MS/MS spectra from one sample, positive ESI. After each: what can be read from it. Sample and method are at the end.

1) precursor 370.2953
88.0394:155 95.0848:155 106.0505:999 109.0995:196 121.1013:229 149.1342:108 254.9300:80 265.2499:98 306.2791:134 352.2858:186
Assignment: The ion is C21H40NO4+. Estimated probability 1.00. Eluted at 437 s.
Annotated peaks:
306.2791 C20H36NO+ (CH2O2 + H2O lost)
121.1013 C9H13+
106.0505 C3H8NO3+
95.0848 C7H11+
88.0394 C3H6NO2+

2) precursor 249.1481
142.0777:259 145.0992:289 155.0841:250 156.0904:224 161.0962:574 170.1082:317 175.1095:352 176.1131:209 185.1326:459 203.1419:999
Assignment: The ion is C15H21O3+. Estimated probability 1.00. Eluted at 265 s.
Annotated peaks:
203.1419 C14H19O+ (CH2O2 lost)
185.1326 C14H17+ (CH2O2 + H2O lost)
170.1082 C13H14+•
161.0962 C11H13O+ (C4H8O2 lost)
142.0777 C11H10+•

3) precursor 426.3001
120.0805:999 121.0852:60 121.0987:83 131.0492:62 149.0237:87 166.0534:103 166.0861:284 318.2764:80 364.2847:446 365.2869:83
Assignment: Likely formula C27H39NO3 ([M+H]+, ion C27H40NO3+). Class: Carboxylic acids and derivatives. Estimated probability 0.94. Eluted at 400 s.
Annotated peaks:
166.0861 C9H12NO2+
149.0237 C8H5O3+
131.0492 C9H7O+
120.0805 C8H10N+

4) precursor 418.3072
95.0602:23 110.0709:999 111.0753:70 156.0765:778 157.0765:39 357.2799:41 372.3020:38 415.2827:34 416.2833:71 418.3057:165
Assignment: Likely formula C24H39N3O3 ([M+H]+, ion C24H40N3O3+). Class: Carboxylic acids and derivatives. Estimated probability 0.96. Eluted at 357 s.
Annotated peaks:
418.3057 C24H40N3O3+ precursor
156.0765 C6H10N3O2+
110.0709 C5H8N3+

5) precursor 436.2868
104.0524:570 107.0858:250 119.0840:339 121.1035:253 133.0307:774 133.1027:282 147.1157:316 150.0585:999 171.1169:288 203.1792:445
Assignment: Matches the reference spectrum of FA 20:4 amide of methionine: C25H41NO3S, ion [M+H]+. (N-acyl amide). Eluted at 458 s.
Annotated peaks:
203.1792 C15H23+
171.1169 C13H15+
150.0585 C5H12NO2S+
147.1157 C11H15+
133.0307 C5H9O2S+
107.0858 C8H11+
104.0524 C4H10NS+

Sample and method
Organism: Mus musculus
Mass spectrometer: impact
Method: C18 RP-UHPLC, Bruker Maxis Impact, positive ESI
Extract: methanol-water (1:1)
Material: caecum tissue
Health: healthy
Project: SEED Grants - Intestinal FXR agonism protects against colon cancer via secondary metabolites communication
Keywords: SEED Grants, Mouse, GNPS, Metabolomics
Repository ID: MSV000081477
